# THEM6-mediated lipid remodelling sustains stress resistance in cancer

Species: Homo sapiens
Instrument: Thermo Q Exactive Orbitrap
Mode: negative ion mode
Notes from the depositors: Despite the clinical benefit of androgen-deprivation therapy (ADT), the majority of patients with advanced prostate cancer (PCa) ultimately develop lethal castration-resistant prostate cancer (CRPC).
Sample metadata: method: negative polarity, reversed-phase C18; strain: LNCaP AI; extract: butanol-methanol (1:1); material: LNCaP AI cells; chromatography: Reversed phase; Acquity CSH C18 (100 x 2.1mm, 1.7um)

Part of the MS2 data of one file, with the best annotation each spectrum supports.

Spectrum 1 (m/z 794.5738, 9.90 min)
strong (>30%): 303.2328 [C20H31O2-] 311.2963 [C20H39O2-]
medium (5-30%): 78.9588 [O3P-] 160.0005 305.2500 [C20H33O2-] 345.6942 419.2778 543.5855
Interpretation: C45H81NO8P-; most likely C45H82NO8P as [M-H]-. No structure assigned. Class: Glycerophospholipids.

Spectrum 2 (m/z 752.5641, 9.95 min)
strong (>30%): 305.2489 [C20H33O2-] 333.2814 [C22H37O2-]
medium (5-30%): 87.8828 209.9002 296.8741 307.2653 [C20H35O2-] 411.3285 [C28H43O2-] 517.3533 752.5580 [precursor]
Interpretation: C43H79NO7P-; most likely C43H80NO7P as [M-H]-. No structure assigned. Class: Glycerophospholipids.

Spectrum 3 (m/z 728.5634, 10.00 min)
strong (>30%): 281.2489 [C18H33O2-]
medium (5-30%): 728.5653 [precursor]
weak (<5%): 73.0400 101.0305 303.6900 361.9056 464.3141 [C23H47NO6P-]
Interpretation: C41H79NO7P-; most likely C41H80NO7P as [M-H]-. No structure assigned.

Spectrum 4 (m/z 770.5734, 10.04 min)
strong (>30%): 283.2644 [C18H35O2-] 307.2646 [C20H35O2-]
medium (5-30%): 281.2483 [C18H33O2-] 770.5746 [precursor]
weak (<5%): 140.0120 253.2173 [C16H29O2-] 279.2327 308.2688 309.2799 480.3090
Interpretation: Head-group and chain ions give phosphatidylethanolamine: PE 18:0_20:2, C43H82NO8P, [M-H]-.

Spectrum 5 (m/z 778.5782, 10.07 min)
strong (>30%): 305.2487 [C20H33O2-] 331.2636 [C22H35O2-]
medium (5-30%): 90.9356 111.9206 111.9312 150.1757 196.0385 [C5H11NO5P-] 333.2814 [C22H37O2-] 490.3284 778.5797 [precursor]
Interpretation: C45H81NO7P-; most likely C45H82NO7P as [M-H]-. No structure assigned. Class: Glycerophospholipids.

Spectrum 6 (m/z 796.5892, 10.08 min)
strong (>30%): 279.2336 [C18H31O2-] 281.2502 307.2651 [C20H35O2-] 309.2799 [C20H37O2-]
medium (5-30%): 196.0389 [C5H11NO5P-] 247.8468 253.2170 [C16H29O2-] 337.3113 [C22H41O2-] 344.6619 746.2664
Interpretation: Head-group and chain ions give phosphatidylethanolamine: PE 20:1_20:2, C45H84NO8P, [M-H]-. Double-bond positions are not determined.

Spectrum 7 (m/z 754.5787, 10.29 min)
strong (>30%): 281.2492 [C18H33O2-] 309.2804 [C20H37O2-]
medium (5-30%): 96.9696 [H2O4P-] 282.2542 307.2633 335.2950 [C22H39O2-] 390.4601 571.2720
Interpretation: C43H81NO7P-; most likely C43H82NO7P as [M-H]-. No structure assigned. Class: Glycerophospholipids.

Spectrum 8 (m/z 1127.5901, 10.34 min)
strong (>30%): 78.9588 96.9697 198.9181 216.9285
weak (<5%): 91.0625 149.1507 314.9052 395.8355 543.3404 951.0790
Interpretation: Unassigned.

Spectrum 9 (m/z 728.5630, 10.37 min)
strong (>30%): 281.2489 [C18H33O2-]
medium (5-30%): 464.3144 [C23H47NO6P-] 728.5614 [precursor]
weak (<5%): 140.0121 196.0377 253.2173 282.2517 446.3044
Interpretation: The ion is C41H79NO7P-. Class: Glycerophospholipids.

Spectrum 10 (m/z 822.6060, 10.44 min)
strong (>30%): 305.2495 [C20H33O2-] 337.3118 [C22H41O2-]
medium (5-30%): 140.0107 321.2145 460.4310 544.3806 811.2600 822.6051 [precursor]
Interpretation: phosphatidylethanolamine; PE 20:3_22:1; C47H86NO8P; [M-H]-. Chain lengths come from the fragments; sn-positions and double-bond positions are open.

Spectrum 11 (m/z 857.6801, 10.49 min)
strong (>30%): 168.0433 [C4H11NO4P-] 797.6576 [C46H90N2O6P- loss of C2H4O2]
medium (5-30%): 78.9589 [O3P-] 798.6577
weak (<5%): 96.9697 98.0256 386.8760 822.6060
Interpretation: sphingomyelin; SM 42:2;O2; C47H93N2O6P; [M+HCOO]-.

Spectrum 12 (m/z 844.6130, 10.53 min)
strong (>30%): 78.9589 [O3P-] 152.9960 [C3H6O5P-] 281.2492 [C18H33O2-] 339.3271 [C22H43O2-] 367.3579 [C24H47O2-] 475.3188 [C25H48O6P-] 757.5776 [C43H82O8P- loss of C3H5NO2]
medium (5-30%): 96.9695 [H2O4P-] 253.2177 [C16H29O2-] 493.3295 [C25H50O7P-] 503.3519 [C27H52O6P-] 758.5754 840.8224
weak (<5%): 252.0323
Interpretation: Lipid: PS 40:1 (C46H88NO10P, [M-H]-). Sum composition; the individual chains are not resolved.

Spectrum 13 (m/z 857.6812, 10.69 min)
strong (>30%): 168.0433 [C4H11NO4P-] 797.6598
medium (5-30%): 78.9588 [O3P-] 176.9347 371.7707
Interpretation: SM 42:2;O2, C47H93N2O6P, [M+HCOO]-; sphingomyelin by its class-specific fragments.

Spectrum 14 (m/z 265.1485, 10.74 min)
strong (>30%): 265.1481 [precursor]
medium (5-30%): 96.9601 [HO4S- loss of C12H24]
weak (<5%): 53.9459 119.8614
Interpretation: C12H25O4S-; most likely C12H26O4S as [M-H]-. No structure assigned. Class: Organic sulfuric acids and derivatives.
Ranked candidates for C12H26O4S [M-H]-: Dodecyl sulfate, CCCCCCCCCCCCOS(=O)(=O)O (0.30); dodecan-5-yl hydrogen sulfate, CCCCCCCC(CCCC)OS(=O)(=O)O (0.04); dodecan-4-yl hydrogen sulfate, CCCCCCCCC(CCC)OS(=O)(=O)O (0.04); 2-butyloctyl hydrogen sulfate, CCCCCCC(CCCC)COS(=O)(=O)O (0.03); dodecan-6-yl hydrogen sulfate, CCCCCCC(CCCCC)OS(=O)(=O)O (0.03); something else (0.56)

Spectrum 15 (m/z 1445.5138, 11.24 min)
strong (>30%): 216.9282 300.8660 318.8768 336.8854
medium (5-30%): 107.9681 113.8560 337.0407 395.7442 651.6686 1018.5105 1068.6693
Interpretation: Unknown.

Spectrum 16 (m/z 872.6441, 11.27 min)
strong (>30%): 152.9962 [C3H6O5P-] 281.2492 [C18H33O2-] 367.3589 [C24H47O2-] 503.3518 [C27H52O6P-] 785.6041
medium (5-30%): 78.9588 [O3P-] 96.9693 [H2O4P-] 123.1171 [C9H15-] 521.3619 [C27H54O7P-] 593.2245
weak (<5%): 162.9298 252.0523 [C11H10NO6-] 400.3628 637.9714
Interpretation: Level 3: PS 18:1_24:0 | C48H92NO10P | [M-H]-. Double-bond positions are not determined.

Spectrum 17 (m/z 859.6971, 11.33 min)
strong (>30%): 168.0434 [C4H11NO4P-] 799.6702 [C46H92N2O6P- loss of C2H4O2]
medium (5-30%): 78.9587 [O3P-] 96.9696 [H2O4P-] 194.9462 230.7981 409.8064 794.4533
Interpretation: sphingomyelin; SM 42:1;O2; C47H95N2O6P; [M+HCOO]-.

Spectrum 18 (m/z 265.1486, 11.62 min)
strong (>30%): 96.9601 [HO4S- loss of C12H24] 265.1480 [precursor]
weak (<5%): 72.0112 224.2324
Interpretation: C12H25O4S-; most likely C12H26O4S as [M-H]-. No structure assigned.
Ranked candidates for C12H26O4S [M-H]-: Dodecyl sulfate, CCCCCCCCCCCCOS(=O)(=O)O (0.30); dodecan-5-yl hydrogen sulfate, CCCCCCCC(CCCC)OS(=O)(=O)O (0.04); dodecan-4-yl hydrogen sulfate, CCCCCCCCC(CCC)OS(=O)(=O)O (0.04); dodecan-6-yl hydrogen sulfate, CCCCCCC(CCCCC)OS(=O)(=O)O (0.03); 2-methylundecyl hydrogen sulfate, CCCCCCCCCC(C)COS(=O)(=O)O (0.03); something else (0.56)

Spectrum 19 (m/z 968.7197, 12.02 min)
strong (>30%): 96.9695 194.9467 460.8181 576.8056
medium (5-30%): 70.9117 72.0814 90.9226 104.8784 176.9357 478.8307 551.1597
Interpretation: No confident match or formula.

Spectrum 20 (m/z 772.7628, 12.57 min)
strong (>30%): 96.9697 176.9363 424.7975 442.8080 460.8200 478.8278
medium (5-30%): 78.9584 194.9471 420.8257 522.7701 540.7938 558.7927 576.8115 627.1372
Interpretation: Not annotated.

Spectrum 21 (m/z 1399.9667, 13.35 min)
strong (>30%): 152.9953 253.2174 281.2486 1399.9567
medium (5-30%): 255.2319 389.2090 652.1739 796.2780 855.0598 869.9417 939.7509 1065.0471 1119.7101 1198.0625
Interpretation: Unknown.

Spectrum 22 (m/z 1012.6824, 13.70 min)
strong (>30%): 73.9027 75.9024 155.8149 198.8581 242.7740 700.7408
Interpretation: Unknown.

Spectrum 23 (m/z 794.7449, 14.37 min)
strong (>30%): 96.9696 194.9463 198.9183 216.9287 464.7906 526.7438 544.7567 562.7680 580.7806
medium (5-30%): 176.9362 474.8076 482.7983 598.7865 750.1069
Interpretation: Unknown.

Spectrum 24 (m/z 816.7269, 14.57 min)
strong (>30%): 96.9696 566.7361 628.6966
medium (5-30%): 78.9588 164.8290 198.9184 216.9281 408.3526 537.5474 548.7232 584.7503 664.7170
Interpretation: No annotation.

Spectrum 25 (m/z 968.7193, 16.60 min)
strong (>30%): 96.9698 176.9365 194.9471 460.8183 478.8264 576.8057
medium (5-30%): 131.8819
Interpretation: Not annotated.

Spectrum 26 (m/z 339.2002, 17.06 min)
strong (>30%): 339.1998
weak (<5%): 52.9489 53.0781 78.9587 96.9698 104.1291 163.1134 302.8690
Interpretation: Unknown.

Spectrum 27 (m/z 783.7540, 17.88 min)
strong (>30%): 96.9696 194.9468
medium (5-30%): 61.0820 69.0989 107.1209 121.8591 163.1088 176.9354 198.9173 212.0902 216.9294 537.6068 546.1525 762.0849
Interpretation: Unknown.

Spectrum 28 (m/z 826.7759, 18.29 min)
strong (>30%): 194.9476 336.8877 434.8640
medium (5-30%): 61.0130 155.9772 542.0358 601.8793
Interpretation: Not annotated.

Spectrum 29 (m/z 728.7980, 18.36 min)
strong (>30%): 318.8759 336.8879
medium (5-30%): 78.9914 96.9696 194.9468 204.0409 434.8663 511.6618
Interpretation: Unassigned.

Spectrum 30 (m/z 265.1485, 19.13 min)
strong (>30%): 265.1480 [precursor]
medium (5-30%): 96.9601 [HO4S- loss of C12H24]
weak (<5%): 63.9329 118.0048 173.9783 195.7855
Interpretation: C12H25O4S-; most likely C12H26O4S as [M-H]-. No structure assigned.
Ranked candidates for C12H26O4S [M-H]-: Dodecyl sulfate, CCCCCCCCCCCCOS(=O)(=O)O (0.30); dodecan-5-yl hydrogen sulfate, CCCCCCCC(CCCC)OS(=O)(=O)O (0.04); dodecan-4-yl hydrogen sulfate, CCCCCCCCC(CCC)OS(=O)(=O)O (0.04); dodecan-6-yl hydrogen sulfate, CCCCCCC(CCCCC)OS(=O)(=O)O (0.03); something else (0.59)
